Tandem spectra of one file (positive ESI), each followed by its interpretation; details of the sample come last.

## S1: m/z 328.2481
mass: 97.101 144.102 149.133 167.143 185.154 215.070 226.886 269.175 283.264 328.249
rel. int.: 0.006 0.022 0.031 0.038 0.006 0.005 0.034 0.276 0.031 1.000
ion: - [C7H14NO2+] [C11H17+] [C11H19O+] - - - [C15H25O4+ (loss of C3H9N)] - [C18H34NO4+ precursor]
Assignment: Ion formula C18H34NO4+; adduct and structure open. Likely class: Fatty Acyls. RT 203 s.

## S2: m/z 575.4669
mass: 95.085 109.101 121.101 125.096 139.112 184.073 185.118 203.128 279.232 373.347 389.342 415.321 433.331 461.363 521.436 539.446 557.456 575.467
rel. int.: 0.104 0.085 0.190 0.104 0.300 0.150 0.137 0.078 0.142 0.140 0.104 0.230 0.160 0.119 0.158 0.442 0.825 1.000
ion: [C7H11+] [C8H13+] [C9H13+] [C8H13O+] [C9H15O+] [C9H12O4+•] [C10H17O3+] [C10H19O4+] [C18H31O2+] [C26H45O+] [C26H45O2+] [C27H43O3+] [C27H45O4+] [C29H49O4+] [C36H57O2+ (loss of 3 H2O)] [C36H59O3+ (loss of 2 H2O)] [C36H61O4+ (loss of H2O)] [C36H63O5+ precursor]
Assignment: Tentative composition C36H63O5+. RT 435 s.

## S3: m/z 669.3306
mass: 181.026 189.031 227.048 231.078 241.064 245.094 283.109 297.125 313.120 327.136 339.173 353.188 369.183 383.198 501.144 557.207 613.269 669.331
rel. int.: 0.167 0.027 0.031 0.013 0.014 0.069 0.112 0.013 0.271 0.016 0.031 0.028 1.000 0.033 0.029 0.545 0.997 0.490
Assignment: Not annotated. RT 501 s.

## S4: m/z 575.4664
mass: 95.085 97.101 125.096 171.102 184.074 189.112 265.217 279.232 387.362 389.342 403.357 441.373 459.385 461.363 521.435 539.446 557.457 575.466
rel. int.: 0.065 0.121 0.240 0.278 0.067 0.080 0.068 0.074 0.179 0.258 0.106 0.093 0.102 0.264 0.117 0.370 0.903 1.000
ion: [C7H11+] [C7H13+] [C8H13O+] [C9H15O3+] - [C9H17O4+] [C17H29O2+] [C18H31O2+] [C27H47O+] [C26H45O2+] [C27H47O2+] [C30H49O2+] [C30H51O3+] [C29H49O4+] [C36H57O2+ (loss of 3 H2O)] [C36H59O3+ (loss of 2 H2O)] [C36H61O4+ (loss of H2O)] [C36H63O5+ precursor]
Assignment: Ion formula C36H63O5+; adduct and structure open. RT 511 s.

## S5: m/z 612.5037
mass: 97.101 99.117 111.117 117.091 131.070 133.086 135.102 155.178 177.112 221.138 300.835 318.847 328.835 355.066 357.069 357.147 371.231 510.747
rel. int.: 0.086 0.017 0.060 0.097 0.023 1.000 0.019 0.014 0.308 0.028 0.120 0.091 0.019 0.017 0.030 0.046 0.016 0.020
ion: [C7H13+] - [C8H15+] [C6H13O2+] - - - - - - - - - - - - - -
Assignment: C32H70NO9+; most likely C32H66O9 as [M+NH4]+. No structure assigned. Likely class: Organooxygen compounds. RT 628 s.
Possible structures for C32H66O9 [M+NH4]+ (probability): CCCCCCCCCCCCCCCCOCCOCCOCCOCCOCCOCCOCCOCCO (50%); not listed (50%)

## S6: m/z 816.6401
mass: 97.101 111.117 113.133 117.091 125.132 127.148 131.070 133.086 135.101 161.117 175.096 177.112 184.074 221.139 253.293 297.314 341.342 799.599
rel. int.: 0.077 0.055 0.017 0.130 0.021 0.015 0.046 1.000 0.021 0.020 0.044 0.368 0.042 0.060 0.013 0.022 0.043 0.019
ion: [C7H13+] [C8H15+] - [C6H13O2+] - - [C6H11O3+] [C6H13O3+] - - [C8H15O4+] [C8H17O4+] - [C10H21O5+] - - [C22H45O2+] -
Assignment: C42H90NO13+; most likely C42H86O13 as [M+NH4]+. No structure assigned. Likely class: Organooxygen compounds. RT 704 s.
Possible structures for C42H86O13 [M+NH4]+ (probability): CCCCCCCCCCCCCCCCCCOCCOCCOCCOCCOCCOCCOCCOCCOCCOCCOCCOCCO (49%); not listed (51%)

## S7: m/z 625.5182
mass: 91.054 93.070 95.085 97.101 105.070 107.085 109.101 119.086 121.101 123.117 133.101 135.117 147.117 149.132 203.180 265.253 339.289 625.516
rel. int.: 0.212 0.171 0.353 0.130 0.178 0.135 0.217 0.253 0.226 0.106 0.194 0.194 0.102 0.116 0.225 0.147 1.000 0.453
ion: [C7H7+] [C7H9+] [C7H11+] [C7H13+] [C8H9+] [C8H11+] [C8H13+] [C9H11+] [C9H13+] [C9H15+] [C10H13+] [C10H15+] [C11H15+] [C11H17+] [C15H23+] [C18H33O+] [C21H39O3+] [C41H69O4+ precursor]
Assignment: Ion formula C41H69O4+; adduct and structure open. Likely class: Glycerolipids. RT 925 s.

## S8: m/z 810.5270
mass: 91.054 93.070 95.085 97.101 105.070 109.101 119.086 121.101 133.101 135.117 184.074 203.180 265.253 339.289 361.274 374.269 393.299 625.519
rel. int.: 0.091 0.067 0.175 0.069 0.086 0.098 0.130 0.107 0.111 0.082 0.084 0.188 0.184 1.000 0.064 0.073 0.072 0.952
ion: [C7H7+] [C7H9+] [C7H11+] [C7H13+] [C8H9+] [C8H13+] [C9H11+] [C9H13+] [C10H13+] [C10H15+] - [C15H23+] [C18H33O+] [C21H39O3+] [C23H37O3+] [C23H36NO3+] [C24H41O4+] -
Assignment: Level 3: PS 38:5 | C44H76NO10P | [M+H]+. RT 933 s.

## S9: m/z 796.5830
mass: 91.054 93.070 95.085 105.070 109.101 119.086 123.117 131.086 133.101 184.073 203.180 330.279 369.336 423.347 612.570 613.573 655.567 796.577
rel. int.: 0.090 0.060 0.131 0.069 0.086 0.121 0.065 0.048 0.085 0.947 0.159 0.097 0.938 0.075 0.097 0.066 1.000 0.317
ion: [C7H7+] [C7H9+] [C7H11+] [C8H9+] [C8H13+] [C9H11+] [C9H15+] [C10H11+] [C10H13+] [C5H15NO4P+] [C15H23+] [C22H36NO+] [C23H45O3+] [C26H47O4+] - - [C43H75O4+] [C45H83NO8P+ precursor]
Assignment: Ion formula C45H83NO8P+; adduct and structure open. Likely class: Glycerophospholipids. RT 1349 s.

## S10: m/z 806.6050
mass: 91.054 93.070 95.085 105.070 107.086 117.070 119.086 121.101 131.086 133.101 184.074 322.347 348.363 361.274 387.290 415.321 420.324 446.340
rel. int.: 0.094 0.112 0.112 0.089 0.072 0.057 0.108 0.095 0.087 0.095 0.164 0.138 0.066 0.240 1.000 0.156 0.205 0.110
ion: [C7H7+] [C7H9+] [C7H11+] [C8H9+] [C8H11+] [C9H9+] [C9H11+] [C9H13+] [C10H11+] [C10H13+] [C5H15NO4P+] [C22H44N+] [C24H46N+] [C23H37O3+] [C25H39O3+] [C27H43O3+] [C22H47NO4P+] [C24H49NO4P+]
Assignment: Ion formula C47H85NO7P+; adduct and structure open. Likely class: Glycerophospholipids. RT 1387 s.

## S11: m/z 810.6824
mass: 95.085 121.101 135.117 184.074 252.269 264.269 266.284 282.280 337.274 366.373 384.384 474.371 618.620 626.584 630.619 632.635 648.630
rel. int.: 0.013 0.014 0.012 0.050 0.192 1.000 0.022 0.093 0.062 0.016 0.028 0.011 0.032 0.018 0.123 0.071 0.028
ion: - - - - [C17H34N+] [C18H34N+] - [C18H36NO+] [C21H37O3+] - - - - - [C42H80NO2+] [C42H82NO2+] -
Assignment: Fragments are those of a hexosylceramide. Mass fits HexCer 18:1;O2/24:1, C48H91NO8, as [M+H]+. RT 1452 s.

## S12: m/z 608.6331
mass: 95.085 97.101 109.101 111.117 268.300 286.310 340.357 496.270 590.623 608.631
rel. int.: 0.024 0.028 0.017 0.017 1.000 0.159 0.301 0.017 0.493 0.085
ion: - - - - [C18H38N+] [C18H40NO+] [C22H46NO+] - [C40H80NO+ (loss of H2O)] [C40H82NO2+ precursor]
Assignment: C40H82NO2+; most likely C40H81NO2 as [M+H]+. No structure assigned. Likely class: Fatty Acyls. RT 1515 s.
Possible structures for C40H81NO2 [M+H]+ (probability): N-[(2S,3R)-3-hydroxyoctadecan-2-yl]docosanamide, CCCCCCCCCCCCCCCCCCCCCC(=O)NC(C)C(O)CCCCCCCCCCCCCCC (30%); CCCCCCCCCCCCCCCCCCCCCC(=O)NC(CO)CCCCCCCCCCCCCCCC (in silico) (5%); not listed (65%)

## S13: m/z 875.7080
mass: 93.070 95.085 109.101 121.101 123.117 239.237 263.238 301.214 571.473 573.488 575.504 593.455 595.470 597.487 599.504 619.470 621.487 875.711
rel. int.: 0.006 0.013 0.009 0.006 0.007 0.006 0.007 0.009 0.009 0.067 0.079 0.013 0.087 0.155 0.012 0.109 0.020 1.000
ion: - [C7H11+] [C8H13+] - [C9H15+] - [C18H31O+] [C18H30NaO2+] [C37H63O4+] [C37H65O4+] [C37H67O4+] - - - [C39H67O4+] [C39H64NaO4+] - [C55H96NaO6+ precursor]
Assignment: C55H96NaO6+; most likely C55H96O6 as [M+Na]+. No structure assigned. Likely class: Glycerolipids. RT 1614 s.

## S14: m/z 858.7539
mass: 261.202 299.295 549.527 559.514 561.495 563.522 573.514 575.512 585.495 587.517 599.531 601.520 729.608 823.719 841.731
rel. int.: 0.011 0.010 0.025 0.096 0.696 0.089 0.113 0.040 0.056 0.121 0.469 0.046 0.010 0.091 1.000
ion: - - - - - - - - - - - [C39H69O4+] - [C54H95O5+ (loss of H2O + NH3)] [C54H97O6+ (loss of NH3)]
Assignment: Ion formula C54H100NO6+; adduct and structure open. Likely class: Glycerolipids. RT 1619 s.

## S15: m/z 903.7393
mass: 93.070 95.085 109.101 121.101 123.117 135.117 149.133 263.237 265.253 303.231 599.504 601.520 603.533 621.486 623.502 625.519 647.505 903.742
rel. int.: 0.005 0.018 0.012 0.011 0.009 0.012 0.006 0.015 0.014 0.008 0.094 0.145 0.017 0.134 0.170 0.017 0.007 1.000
ion: - [C7H11+] [C8H13+] [C9H13+] [C9H15+] [C10H15+] - [C18H31O+] [C18H33O+] [C20H31O2+] [C39H67O4+] [C39H69O4+] - - - - - [C57H100NaO6+ precursor]
Assignment: C57H100NaO6+; most likely C57H100O6 as [M+Na]+. No structure assigned. Likely class: Glycerolipids. RT 1637 s.

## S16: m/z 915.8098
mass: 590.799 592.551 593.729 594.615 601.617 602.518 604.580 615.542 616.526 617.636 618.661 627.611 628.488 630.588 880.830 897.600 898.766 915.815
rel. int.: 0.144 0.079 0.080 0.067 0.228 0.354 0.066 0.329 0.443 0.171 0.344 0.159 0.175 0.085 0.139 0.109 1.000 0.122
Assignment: Not annotated. RT 1670 s.

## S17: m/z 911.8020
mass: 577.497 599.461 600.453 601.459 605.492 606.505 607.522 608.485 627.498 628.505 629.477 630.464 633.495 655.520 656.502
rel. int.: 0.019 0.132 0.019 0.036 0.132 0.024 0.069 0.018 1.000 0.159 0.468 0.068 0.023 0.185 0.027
ion: - - - - - - - - [C38H68NaO5+] [C38H69NaO5+•] [C37H66NaO6+] - - - -
Assignment: Tentative composition C57H108NaO6+. RT 1755 s.

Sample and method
Source: Homo sapiens
MS platform: LTQ Velos ETD
This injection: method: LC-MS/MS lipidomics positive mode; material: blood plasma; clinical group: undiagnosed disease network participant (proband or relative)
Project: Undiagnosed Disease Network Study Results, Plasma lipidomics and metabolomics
